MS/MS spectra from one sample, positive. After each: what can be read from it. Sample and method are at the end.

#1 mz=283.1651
52.005: 11; 55.018: 143 (C3H3O+); 57.070: 40; 69.070: 30; 71.085: 12; 83.086: 20; 88.076: 603 (C4H10NO+); 97.102: 15; 142.086: 1000 (C7H12NO2+); 269.792: 12; 274.184: 11
What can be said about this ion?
Best ion formula, uncertain: C14H23N2O4+. (p = 0.74). RT = 1.6 min

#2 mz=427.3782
57.070: 128 (C4H9+); 71.085: 242 (C5H11+); 72.089: 43; 81.070: 50 (C6H9+); 111.117: 42 (C8H15+); 121.101: 254 (C9H13+); 122.104: 116; 139.112: 499 (C9H15O+); 140.115: 202; 167.107: 39; 185.117: 745 (C10H17O3+); 186.121: 501; 203.128: 1000 (C10H19O4+); 204.131: 607; 359.805: 40
Annotation?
Ion C26H51O4+, likely [M+H]+ of C26H50O4; structure open. Likely class: Fatty Acyls. (p = 0.99). RT = 1.8 min.
Possible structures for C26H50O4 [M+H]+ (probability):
bis (2ethylhexyl) sebacate, CCCCC(CC)COC(=O)CCCCCCCCC(=O)OCC(CC)CCCC 0.10
Dioctyl sebacate, CCCCCCCCOC(=O)CCCCCCCCC(=O)OCCCCCCCC 0.10
bis(6-methylheptyl) decanedioate, CC(C)CCCCCOC(=O)CCCCCCCCC(=O)OCCCCCC(C)C 0.03
none of these 0.77

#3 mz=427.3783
57.070: 98 (C4H9+); 71.085: 121 (C5H11+); 72.089: 27; 96.037: 20; 98.105: 21; 121.101: 106 (C9H13+); 122.104: 55; 139.111: 304 (C9H15O+); 140.115: 140; 149.096: 30; 203.128: 1000 (C10H19O4+); 203.149: 25; 204.131: 591
Identity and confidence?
Ion C26H51O4+, likely [M+H]+ of C26H50O4; structure open. Likely class: Fatty Acyls. (p = 0.99). RT = 1.5 min.
Possible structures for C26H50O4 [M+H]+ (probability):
bis (2ethylhexyl) sebacate, CCCCC(CC)COC(=O)CCCCCCCCC(=O)OCC(CC)CCCC 0.30
Dioctyl sebacate, CCCCCCCCOC(=O)CCCCCCCCC(=O)OCCCCCCCC 0.18
bis(6-methylheptyl) decanedioate, CC(C)CCCCCOC(=O)CCCCCCCCC(=O)OCCCCCC(C)C 0.05
bis(2-ethylhexyl) 2-ethyloctanedioate, CCCCC(CC)COC(=O)CCCCCC(CC)C(=O)OCC(CC)CCCC 0.04
none of these 0.43

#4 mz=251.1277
57.034: 55 (C3H5O+); 59.049: 1000 (C3H7O+); 92.930: 33; 95.049: 94 (C6H7O+); 95.086: 46 (C7H11+); 98.984: 324; 117.090: 37; 120.057: 86; 149.023: 157 (C8H5O3+)
Best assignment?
Ion C14H19O4+, likely [M+H]+ of C14H18O4; structure open. (p = 0.94). RT = 1.7 min.
Possible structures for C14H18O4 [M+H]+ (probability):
Dipropyl phthalate, CCCOC(=O)c1ccccc1C(=O)OCCC 0.28
CC1COC(c2ccc(C3OCC(C)O3)cc2)O1 0.06
ethyl 2-(4-acetylphenoxy)-2-methylpropanoate, CCOC(=O)C(C)(C)Oc1ccc(C(C)=O)cc1 0.03
CC(C)(O)C(=O)c1ccc(C(=O)C(C)(C)O)cc1 0.03
none of these 0.60

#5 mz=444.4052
57.070: 64 (C4H9+); 62.095: 13; 71.085: 150 (C5H11+); 73.919: 15; 81.070: 18; 121.101: 73 (C9H13+); 139.112: 181 (C9H15O+); 157.122: 18; 167.106: 23; 185.117: 757 (C10H17O3+); 203.128: 1000 (C10H19O4+); 203.150: 21; 221.084: 40; 222.085: 35; 222.163: 15; 239.095: 35; 240.096: 44; 251.008: 14; 299.721: 15; 315.258: 19
Annotation?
Ion C26H54NO4+, likely [M+NH4]+ of C26H50O4; structure open. Likely class: Fatty Acyls. (p = 0.96). RT = 1.5 min.
Possible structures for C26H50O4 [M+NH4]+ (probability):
bis (2ethylhexyl) sebacate, CCCCC(CC)COC(=O)CCCCCCCCC(=O)OCC(CC)CCCC 0.22
Dioctyl sebacate, CCCCCCCCOC(=O)CCCCCCCCC(=O)OCCCCCCCC 0.08
none of these 0.70

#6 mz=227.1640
55.018: 133 (C3H3O+); 55.054: 1000 (C4H7+); 57.070: 21; 69.070: 21; 73.028: 242 (C3H5O2+); 81.070: 26; 83.085: 504 (C6H11+); 93.070: 22; 97.065: 16; 107.085: 19; 123.081: 33
Identity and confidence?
Composition C13H23O3+; not identified further. (p = 0.99). RT = 1.8 min

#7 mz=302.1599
55.018: 68 (C3H3O+); 70.984: 63; 99.044: 1000 (C5H7O2+); 162.088: 57; 163.077: 50; 213.112: 73 (C11H17O4+ (C3H7NO2 lost)); 275.736: 59
Best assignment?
Ion C14H24NO6+, likely [M+NH4]+ of C14H20O6; structure open. (p = 0.95). RT = 1.8 min

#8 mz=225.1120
55.018: 1000 (C3H3O+); 57.070: 26; 67.054: 28; 69.070: 26; 79.054: 174 (C6H7+); 81.070: 363 (C6H9+); 95.086: 23; 105.033: 264 (C7H5O+); 109.101: 22; 207.033: 20; 209.011: 28
Annotation?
Composition C12H17O4+; not identified further. (p = 0.99). RT = 1.7 min

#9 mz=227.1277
42.972: 15; 55.018: 107 (C3H3O+); 55.054: 1000 (C4H7+); 57.070: 23; 69.070: 23; 73.028: 246 (C3H5O2+); 81.070: 35; 83.085: 477 (C6H11+); 84.959: 38; 93.069: 27; 95.086: 22; 97.065: 20; 109.064: 22; 121.101: 23; 123.080: 27; 133.828: 15; 209.152: 23
Identity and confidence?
Composition C12H19O4+; not identified further. (p = 1.00). RT = 1.5 min

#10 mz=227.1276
55.018: 126 (C3H3O+); 55.054: 1000 (C4H7+); 57.070: 32; 58.058: 17; 69.070: 31; 73.028: 238 (C3H5O2+); 74.981: 17; 81.070: 30; 83.085: 539 (C6H11+); 107.085: 34; 121.101: 22; 123.080: 52 (C8H11O+); 209.154: 26
Identity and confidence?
Ion C12H19O4+, likely [M+H]+ of C12H18O4; structure open. (p = 0.99). RT = 1.7 min.
Possible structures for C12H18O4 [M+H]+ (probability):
1,6-Bis(acryloyloxy)hexane, C=CC(=O)OCCCCCCOC(=O)C=C 0.49
(3-methyl-5-prop-2-enoyloxypentyl) prop-2-enoate, C=CC(=O)OCCC(C)CCOC(=O)C=C 0.07
2-prop-2-enoyloxyhexyl prop-2-enoate, C=CC(=O)OCC(CCCC)OC(=O)C=C 0.04
5-prop-2-enoyloxyhexyl prop-2-enoate, C=CC(=O)OCCCCC(C)OC(=O)C=C 0.04
none of these 0.36

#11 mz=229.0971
55.054: 88 (C4H7+); 69.070: 166 (C5H9+); 69.893: 33; 73.944: 30; 88.076: 64; 95.085: 40; 100.075: 1000; 105.033: 43 (C7H5O+); 108.044: 211 (C6H6NO+); 109.101: 40; 114.091: 82; 115.075: 115; 120.924: 34; 130.056: 33; 131.883: 30; 144.129: 35; 151.039: 59; 195.065: 34
Annotation?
Precursor ion composition C13H13N2O2+; no structure assigned. RT = 1.6 min

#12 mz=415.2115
73.047: 167; 91.057: 69; 119.085: 1000 (C9H11+); 149.843: 48; 344.977: 104
What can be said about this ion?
Composition C24H31O6+; not identified further. (p = 0.92). RT = 1.6 min.
Possible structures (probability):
Schizandrin, COc1cc2c(c(OC)c1OC)-c1c(cc(OC)c(OC)c1OC)CC(C)(O)C(C)C2 as [M+H-H2O]+ 0.30
CCc1ccc(C2OC3COC(c4ccc(CC)cc4)OC3C(C(O)CO)O2)cc1 as [M+H]+ 0.03
none of these 0.67

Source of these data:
Sample origin: Homo sapiens
Acquired on: Orbitrap Eclipse
Study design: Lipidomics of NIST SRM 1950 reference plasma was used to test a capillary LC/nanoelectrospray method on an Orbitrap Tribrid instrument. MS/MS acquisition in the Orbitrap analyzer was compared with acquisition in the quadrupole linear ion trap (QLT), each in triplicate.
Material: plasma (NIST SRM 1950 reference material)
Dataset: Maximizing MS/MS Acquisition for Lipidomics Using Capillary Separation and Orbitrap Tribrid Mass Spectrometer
